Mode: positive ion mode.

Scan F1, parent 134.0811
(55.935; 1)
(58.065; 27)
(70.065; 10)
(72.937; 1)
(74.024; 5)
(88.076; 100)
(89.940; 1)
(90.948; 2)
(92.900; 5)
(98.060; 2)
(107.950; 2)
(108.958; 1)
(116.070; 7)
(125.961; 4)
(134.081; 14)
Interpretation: Likely formula C5H11NO3 ([M+H]+, ion C5H12NO3+). Likely class: Carboxylic acids and derivatives. Estimated probability 0.98. Eluted at 1.8 min.
Peak assignments: m/z 134.081 C5H12NO3+ (precursor) | m/z 116.070 C5H10NO2+ loss of H2O | m/z 88.076 C4H10NO+ loss of CH2O2 | m/z 74.024 C2H4NO2+ loss of C3H8O | m/z 70.065 C4H8N+ loss of CH2O2 + H2O | m/z 58.065 C3H8N+ loss of C2H4O3
Ranked candidates for C5H11NO3 [M+H]+: 2-Amino-4-hydroxy-3-methylbutanoic acid, CC(CO)C(N)C(=O)O: 42% | something else: 58%

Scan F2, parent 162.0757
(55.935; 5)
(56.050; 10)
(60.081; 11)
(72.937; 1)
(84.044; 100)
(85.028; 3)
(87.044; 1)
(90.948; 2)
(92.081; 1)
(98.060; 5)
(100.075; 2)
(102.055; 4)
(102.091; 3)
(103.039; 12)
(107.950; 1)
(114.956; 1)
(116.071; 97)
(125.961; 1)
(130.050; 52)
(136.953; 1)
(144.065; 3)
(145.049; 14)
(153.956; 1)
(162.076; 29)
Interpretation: C6H11NO4, seen as [M+H]+. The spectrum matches Glutamic acid gamma methyl ester, COC(=O)CCC(N)C(=O)O (MSI level 2). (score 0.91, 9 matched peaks). Eluted at 2.6 min.
Peak assignments: m/z 162.076 C6H12NO4+ (precursor) | m/z 145.049 C6H9O4+ loss of NH3 | m/z 144.065 C6H10NO3+ loss of H2O | m/z 130.050 C5H8NO3+ loss of CH4O | m/z 116.071 C5H10NO2+ loss of CH2O2 | m/z 103.039 C4H7O3+ loss of C2H5NO | m/z 102.055 C4H8NO2+ loss of C2H4O2 | m/z 98.060 C5H8NO+ loss of CH2O2 + H2O | m/z 85.028 C4H5O2+ loss of C2H7NO2 | m/z 84.044 C4H6NO+ loss of C2H6O3 | m/z 56.050 C3H6N+

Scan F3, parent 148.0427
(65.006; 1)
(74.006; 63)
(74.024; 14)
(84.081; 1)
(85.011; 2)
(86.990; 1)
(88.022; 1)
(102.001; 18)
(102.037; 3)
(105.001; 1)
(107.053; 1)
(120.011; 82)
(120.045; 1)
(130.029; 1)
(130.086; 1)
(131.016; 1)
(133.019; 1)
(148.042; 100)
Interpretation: The ion is C5H10NO2S+. Likely class: Carboxylic acids and derivatives. Estimated probability 0.99. Eluted at 2.7 min.
Peak assignments: m/z 148.042 C5H10NO2S+ (precursor) | m/z 120.011 C3H6NO2S+ loss of C2H4 | m/z 102.037 C4H8NS+ loss of CH2O2 | m/z 102.001 C3H4NOS+ loss of C2H6O | m/z 74.024 C2H4NO2+ loss of C3H6S | m/z 74.006 C2H4NS+ loss of C3H6O2

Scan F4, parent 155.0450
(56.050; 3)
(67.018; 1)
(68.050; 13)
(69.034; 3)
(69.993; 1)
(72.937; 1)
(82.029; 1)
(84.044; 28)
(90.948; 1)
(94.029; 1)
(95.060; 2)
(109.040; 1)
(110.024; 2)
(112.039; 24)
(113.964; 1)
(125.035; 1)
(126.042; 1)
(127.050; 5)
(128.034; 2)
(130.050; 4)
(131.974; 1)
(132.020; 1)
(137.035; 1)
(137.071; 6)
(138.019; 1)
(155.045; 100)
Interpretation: The ion is C6H7N2O3+. Estimated probability 1.00. Eluted at 2.7 min.
Peak assignments: m/z 155.045 C6H7N2O3+ (precursor) | m/z 128.034 C5H6NO3+ loss of HCN | m/z 127.050 C5H7N2O2+ loss of CO | m/z 112.039 C5H6NO2+ loss of HNCO | m/z 110.024 C5H4NO2+ loss of CH3NO | m/z 94.029 C5H4NO+ loss of CH3NO2 | m/z 84.044 C4H6NO+ loss of C2HNO2 | m/z 69.034 C4H5O+ loss of C2H2N2O2 | m/z 68.050 C4H6N+ loss of C2HNO3 | m/z 67.018 C4H3O+ loss of C2H4N2O2 | m/z 56.050 C3H6N+ loss of C3HNO3

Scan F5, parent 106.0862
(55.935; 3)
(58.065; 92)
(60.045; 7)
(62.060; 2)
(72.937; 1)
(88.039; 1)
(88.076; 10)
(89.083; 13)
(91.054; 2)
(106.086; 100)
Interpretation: Likely formula C4H11NO2 ([M+H]+, ion C4H12NO2+). Estimated probability 0.92. Eluted at 1.7 min.
Peak assignments: m/z 106.086 C4H12NO2+ (precursor) | m/z 88.076 C4H10NO+ loss of H2O | m/z 60.045 C2H6NO+ loss of C2H6O | m/z 58.065 C3H8N+ loss of CH4O2
Ranked candidates for C4H11NO2 [M+H]+: 2-hydroxy-N,N-dimethylethanamine oxide, C[N+](C)([O-])CCO: 49% | something else: 51%

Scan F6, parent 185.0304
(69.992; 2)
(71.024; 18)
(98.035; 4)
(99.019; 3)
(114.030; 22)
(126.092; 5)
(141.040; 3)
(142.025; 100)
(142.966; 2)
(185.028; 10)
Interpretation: Likely formula C5H4N4O4 ([M+H]+, ion C5H5N4O4+). Likely class: Imidazopyrimidines. Estimated probability 0.97. Eluted at 2.8 min.
Peak assignments: m/z 142.025 C4H4N3O3+ loss of HNCO | m/z 114.030 C3H4N3O2+ loss of C2HNO2 | m/z 71.024 C2H3N2O+
Ranked candidates for C5H4N4O4 [M+H]+: 5-Hydroxyisourate, O=C1N=C(O)C2(O)NC(O)=NC2=N1: 36% | 1,3,6,8-Tetraazaspiro[4.4]nonane-2,4,7,9-tetrone, O=C1NC(=O)C2(N1)NC(=O)NC2=O: 22% | 4-hydroxy-3,9-dihydropurine-2,6,8-trione, O=C1N=C2C(=O)NC(=O)NC2(O)N1: 10% | O=C1NC(=O)C23NC(=O)NC2(N1)O3: 7% | 8,8-dihydroxy-3H-purine-2,6-dione, O=c1[nH]c(=O)c2c([nH]1)=NC(O)(O)N=2: 7% | something else: 18%

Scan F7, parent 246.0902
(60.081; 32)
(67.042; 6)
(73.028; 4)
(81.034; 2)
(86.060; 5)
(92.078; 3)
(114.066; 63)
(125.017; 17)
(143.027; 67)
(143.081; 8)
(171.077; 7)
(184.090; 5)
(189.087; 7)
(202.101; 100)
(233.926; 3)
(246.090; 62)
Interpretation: Likely formula C9H16N3O3S ([M]+, ion C9H16N3O3S+). Estimated probability 0.71. Eluted at 2.0 min.
Peak assignments: m/z 246.090 C9H16N3O3S+ (precursor) | m/z 202.101 C8H16N3OS+ loss of CO2 | m/z 184.090 C8H14N3S+ loss of CH2O3 | m/z 171.077 C7H11N2O3+ loss of C2H5NS | m/z 143.081 C6H11N2O2+ | m/z 143.027 C5H7N2OS+ | m/z 125.017 C5H5N2S+ | m/z 114.066 C4H8N3O+ | m/z 86.060 C4H8NO+ | m/z 60.081 C3H10N+
Ranked candidates: C[N+](C)(C)C(C(=O)[O-])C(O)c1c[nH]c(=S)[nH]1 as [M]+: 18% | C[N+](C)(C)C(Cc1cnc(SO)[nH]1)C(=O)O as [M]+: 6% | something else: 76%

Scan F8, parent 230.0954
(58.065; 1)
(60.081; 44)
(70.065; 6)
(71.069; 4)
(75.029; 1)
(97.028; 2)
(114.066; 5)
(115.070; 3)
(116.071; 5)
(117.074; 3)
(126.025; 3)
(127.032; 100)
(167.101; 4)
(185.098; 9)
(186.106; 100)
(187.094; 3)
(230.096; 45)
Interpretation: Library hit: Ergothioneine; C9H16N3O2S; [M]+; C[N+](C)(C)C(Cc1c[nH]c(=S)[nH]1)C(=O)O. Class: Organic acids and derivatives / Carboxylic acids and derivatives. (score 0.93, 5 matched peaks). Eluted at 2.0 min.
Peak assignments: m/z 230.096 C9H16N3O2S+ (precursor) | m/z 186.106 C8H16N3S+ loss of CO2 | m/z 127.032 C5H7N2S+ | m/z 60.081 C3H10N+ protonated trimethylamine

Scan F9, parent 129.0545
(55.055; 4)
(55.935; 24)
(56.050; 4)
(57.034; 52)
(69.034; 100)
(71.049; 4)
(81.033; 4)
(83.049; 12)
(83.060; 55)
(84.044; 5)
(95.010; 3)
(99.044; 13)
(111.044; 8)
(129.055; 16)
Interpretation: The ion is C6H9O3+. Estimated probability 1.00. Eluted at 1.9 min.
Peak assignments: m/z 129.055 C6H9O3+ (precursor) | m/z 111.044 C6H7O2+ loss of H2O | m/z 99.044 C5H7O2+ loss of CH2O | m/z 83.049 C5H7O+ loss of CH2O2 | m/z 81.033 C5H5O+ loss of CH4O2 | m/z 71.049 C4H7O+ loss of C2H2O2 | m/z 69.034 C4H5O+ loss of C2H4O2 | m/z 57.034 C3H5O+ loss of C3H4O2
Ranked candidates: Isosorbide, OC1COC2C(O)COC12 as [M+H-H2O]+: 27% | 1,5-anhydro-glucitol, OCC1OCC(O)C(O)C1O as [M+H-2H2O]+: 5% | Glucal, OCC1OC=CC(O)C1O as [M+H-H2O]+: 4% | 2-[(2R)-oxiran-2-yl]oxolane-3,4-diol, OC1COC(C2CO2)C1O as [M+H-H2O]+: 4% | 2,7-dioxabicyclo[4.2.0]octane-4,5-diol, OC1COC2COC2C1O as [M+H-H2O]+: 3% | something else: 57%

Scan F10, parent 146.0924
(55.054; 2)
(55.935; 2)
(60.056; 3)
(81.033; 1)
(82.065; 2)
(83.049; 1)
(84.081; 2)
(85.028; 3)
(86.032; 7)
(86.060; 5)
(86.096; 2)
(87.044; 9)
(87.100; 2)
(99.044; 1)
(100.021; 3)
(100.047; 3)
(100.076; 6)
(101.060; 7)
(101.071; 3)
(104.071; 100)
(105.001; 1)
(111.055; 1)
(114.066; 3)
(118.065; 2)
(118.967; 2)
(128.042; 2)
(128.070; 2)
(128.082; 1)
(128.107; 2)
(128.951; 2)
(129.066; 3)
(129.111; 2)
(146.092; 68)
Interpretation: Likely formula C5H11N3O2 ([M+H]+, ion C5H12N3O2+). Likely class: Carboxylic acids and derivatives. Estimated probability 0.95. Eluted at 2.7 min.
Peak assignments: m/z 146.092 C5H12N3O2+ (precursor) | m/z 104.071 C4H10NO2+ loss of CH2N2 | m/z 87.044 C4H7O2+ loss of CH5N3 | m/z 86.060 C4H8NO+ loss of CH4N2O
Ranked candidates for C5H11N3O2 [M+H]+: 4-guanidinobutanoic acid, NC(N)=NCCCC(=O)O: 22% | something else: 78%

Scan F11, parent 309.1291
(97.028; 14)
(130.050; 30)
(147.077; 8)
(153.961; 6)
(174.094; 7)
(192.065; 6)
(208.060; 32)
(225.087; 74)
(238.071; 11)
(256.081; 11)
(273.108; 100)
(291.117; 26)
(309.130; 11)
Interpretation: Likely formula C11H20N2O8 ([M+H]+, ion C11H21N2O8+). Likely class: Carboxylic acids and derivatives. Estimated probability 0.97. Eluted at 1.8 min.
Peak assignments: m/z 309.130 C11H21N2O8+ (precursor) | m/z 273.108 C11H17N2O6+ loss of 2 H2O | m/z 256.081 C11H14NO6+ loss of 2 H2O + NH3 | m/z 238.071 C11H12NO5+ loss of H9NO3 | m/z 225.087 C10H13N2O4+ loss of CH8O4 | m/z 208.060 C10H10NO4+ | m/z 192.065 C10H10NO3+ | m/z 153.961 CNO8+ | m/z 130.050 C5H8NO3+ | m/z 97.028 C5H5O2+
Ranked candidates for C11H20N2O8 [M+H]+: NC(=O)CCC(NCC(=O)C(O)C(O)C(O)CO)C(=O)O: 45% | NC(=O)CCC(NC(C=O)C(O)C(O)C(O)CO)C(=O)O (in silico): 3% | something else: 52%

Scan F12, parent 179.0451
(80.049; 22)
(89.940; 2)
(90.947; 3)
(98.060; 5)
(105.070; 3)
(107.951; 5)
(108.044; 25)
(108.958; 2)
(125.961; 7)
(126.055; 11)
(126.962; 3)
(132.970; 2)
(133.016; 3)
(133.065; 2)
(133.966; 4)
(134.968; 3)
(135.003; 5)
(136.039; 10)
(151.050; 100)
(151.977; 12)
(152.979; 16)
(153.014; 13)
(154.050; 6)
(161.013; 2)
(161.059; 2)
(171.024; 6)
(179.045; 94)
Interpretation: The ion is C8H7N2O3+. Estimated probability 0.99. Eluted at 2.7 min.
Peak assignments: m/z 179.045 C8H7N2O3+ (precursor) | m/z 151.050 C7H7N2O2+ loss of CO | m/z 136.039 C7H6NO2+ loss of HNCO | m/z 108.044 C6H6NO+ loss of C2HNO2 | m/z 80.049 C5H6N+ loss of C3HNO3
Ranked candidates: 4-(2,4-dioxo-1H-pyrimidin-5-yl)but-3-enoic acid, O=C(O)CC=Cc1c[nH]c(=O)[nH]c1=O as [M+H-H2O]+: 15% | 3-(2,4-dioxo-1H-pyrimidin-5-yl)-2-methylprop-2-enoic acid, CC(=Cc1c[nH]c(=O)[nH]c1=O)C(=O)O as [M+H-H2O]+: 4% | 5-(2-furanylmethylidene)imidazolidine-2,4-dione, O=C1NC(=O)C(=Cc2ccco2)N1 as [M+H]+: 3% | something else: 78%

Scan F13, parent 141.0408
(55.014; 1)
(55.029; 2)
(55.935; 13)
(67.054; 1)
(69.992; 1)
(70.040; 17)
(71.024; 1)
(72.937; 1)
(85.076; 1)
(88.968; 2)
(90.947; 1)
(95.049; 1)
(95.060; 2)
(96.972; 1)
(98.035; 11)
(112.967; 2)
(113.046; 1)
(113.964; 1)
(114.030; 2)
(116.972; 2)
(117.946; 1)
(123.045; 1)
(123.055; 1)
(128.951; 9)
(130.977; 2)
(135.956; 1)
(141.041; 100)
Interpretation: The ion is C4H5N4O2+. May be an in-source fragment. Estimated probability 0.97. Eluted at 2.7 min.
Peak assignments: m/z 141.041 C4H5N4O2+ (precursor) | m/z 114.030 C3H4N3O2+ loss of HCN | m/z 98.035 C3H4N3O+ loss of HNCO | m/z 71.024 C2H3N2O+ loss of C2H2N2O | m/z 69.992 C2NO2+ loss of C2H5N3 | m/z 55.029 C2H3N2+ loss of C2H2N2O2

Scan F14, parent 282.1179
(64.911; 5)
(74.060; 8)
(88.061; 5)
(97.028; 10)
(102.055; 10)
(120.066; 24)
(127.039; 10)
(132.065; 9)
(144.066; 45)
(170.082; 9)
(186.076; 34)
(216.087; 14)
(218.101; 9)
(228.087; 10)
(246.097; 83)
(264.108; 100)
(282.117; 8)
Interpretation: Likely formula C10H19NO8 ([M+H]+, ion C10H20NO8+). Estimated probability 0.97. Eluted at 1.7 min.
Peak assignments: m/z 282.117 C10H20NO8+ (precursor) | m/z 264.108 C10H18NO7+ loss of H2O | m/z 246.097 C10H16NO6+ loss of 2 H2O | m/z 228.087 C10H14NO5+ loss of 3 H2O | m/z 218.101 C9H16NO5+ loss of CH2O2 + H2O | m/z 216.087 C9H14NO5+ loss of CH6O3 | m/z 186.076 C8H12NO4+ loss of C2H8O4 | m/z 170.082 C8H12NO3+ | m/z 144.066 C6H10NO3+ | m/z 132.065 C5H10NO3+ | m/z 127.039 C6H7O3+ | m/z 120.066 C4H10NO3+ | m/z 102.055 C4H8NO2+ | m/z 97.028 C5H5O2+ | m/z 74.060 C3H8NO+
Ranked candidates for C10H19NO8 [M+H]+: CC(O)C(NCC1(O)OCC(O)C(O)C1O)C(=O)O: 9% | CC(O)C(NCC(=O)C(O)C(O)C(O)CO)C(=O)O: 6% | CC(O)C(NC(C=O)C(O)C(O)C(O)CO)C(=O)O (in silico): 6% | N-(1-Deoxy-1-fructosyl)threonine, CC(O)C(NCC1(O)OC(CO)C(O)C1O)C(=O)O: 4% | something else: 75%

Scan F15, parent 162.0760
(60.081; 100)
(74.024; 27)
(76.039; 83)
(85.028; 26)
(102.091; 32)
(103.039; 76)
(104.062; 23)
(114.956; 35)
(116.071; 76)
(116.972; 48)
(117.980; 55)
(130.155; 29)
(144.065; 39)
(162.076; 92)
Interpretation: Likely formula C6H11NO4 ([M+H]+, ion C6H12NO4+). Estimated probability 0.89. Eluted at 3.2 min.
Peak assignments: m/z 162.076 C6H12NO4+ (precursor) | m/z 144.065 C6H10NO3+ loss of H2O | m/z 116.071 C5H10NO2+ loss of CH2O2 | m/z 103.039 C4H7O3+ loss of C2H5NO | m/z 85.028 C4H5O2+ loss of C2H7NO2 | m/z 76.039 C2H6NO2+ loss of C4H6O2 | m/z 74.024 C2H4NO2+ loss of C4H8O2 | m/z 60.081 C3H10N+

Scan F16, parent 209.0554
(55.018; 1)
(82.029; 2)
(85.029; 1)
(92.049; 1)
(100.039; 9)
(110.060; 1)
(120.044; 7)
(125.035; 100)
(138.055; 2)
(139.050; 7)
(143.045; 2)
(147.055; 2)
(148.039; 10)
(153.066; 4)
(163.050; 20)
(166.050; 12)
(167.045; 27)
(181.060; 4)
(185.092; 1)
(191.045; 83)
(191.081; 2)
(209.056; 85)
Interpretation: The ion is C9H9N2O4+. Estimated probability 0.99. Eluted at 2.7 min.
Peak assignments: m/z 209.056 C9H9N2O4+ (precursor) | m/z 191.045 C9H7N2O3+ loss of H2O | m/z 181.060 C8H9N2O3+ loss of CO | m/z 167.045 C7H7N2O3+ loss of C2H2O | m/z 166.050 C8H8NO3+ loss of HNCO | m/z 163.050 C8H7N2O2+ loss of CH2O2 | m/z 148.039 C8H6NO2+ loss of CH3NO2 | m/z 139.050 C6H7N2O2+ loss of C3H2O2 | m/z 125.035 C5H5N2O2+ loss of C4H4O2 | m/z 120.044 C7H6NO+ loss of C2H3NO3 | m/z 100.039 C4H6NO2+

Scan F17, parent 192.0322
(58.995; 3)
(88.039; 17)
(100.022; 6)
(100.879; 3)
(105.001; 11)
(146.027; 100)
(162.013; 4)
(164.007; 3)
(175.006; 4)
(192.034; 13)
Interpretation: Likely formula C6H9NO4S ([M+H]+, ion C6H10NO4S+). Likely class: Carboxylic acids and derivatives. Estimated probability 0.98. Eluted at 2.5 min.
Peak assignments: m/z 192.034 C6H10NO4S+ (precursor) | m/z 146.027 C5H8NO2S+ loss of CH2O2 | m/z 105.001 C3H5O2S+ loss of C3H5NO2 | m/z 100.022 C4H6NS+ loss of C2H4O4 | m/z 88.039 C3H6NO2+
Ranked candidates for C6H9NO4S [M+H]+: 2-methyl-1,3-thiazolidine-2,4-dicarboxylic acid, CC1(C(=O)O)NC(C(=O)O)CS1: 50% | 2-(carboxymethyl)-1,3-thiazolidine-4-carboxylic acid, O=C(O)CC1NC(C(=O)O)CS1: 8% | 2-methyl-1,3-thiazolidine-2,5-dicarboxylic acid, CC1(C(=O)O)NCC(C(=O)O)S1: 5% | thiomorpholine-3,5-dicarboxylic acid, O=C(O)C1CSCC(C(=O)O)N1: 4% | something else: 33%

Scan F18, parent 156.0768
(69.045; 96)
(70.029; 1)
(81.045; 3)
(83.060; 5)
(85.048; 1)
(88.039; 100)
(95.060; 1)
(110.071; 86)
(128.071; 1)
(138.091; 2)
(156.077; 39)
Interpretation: 3-(1-Pyrazolyl)-alanine, C6H9N3O2, [M+H]+, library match (level 2). SMILES NC(Cn1cccn1)C(=O)O. (Carboxylic acids and derivatives). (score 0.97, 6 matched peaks). Eluted at 2.6 min.
Peak assignments: m/z 156.077 C6H10N3O2+ (precursor) | m/z 110.071 C5H8N3+ loss of CH2O2 | m/z 88.039 C3H6NO2+ loss of C3H4N2 | m/z 83.060 C4H7N2+ loss of C2H3NO2 | m/z 81.045 C4H5N2+ loss of C2H5NO2 | m/z 70.029 C3H4NO+ loss of C3H6N2O | m/z 69.045 C3H5N2+ loss of C3H5NO2

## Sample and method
Species: Homo sapiens
Material: plasma (reference material SRM 1950)
Method: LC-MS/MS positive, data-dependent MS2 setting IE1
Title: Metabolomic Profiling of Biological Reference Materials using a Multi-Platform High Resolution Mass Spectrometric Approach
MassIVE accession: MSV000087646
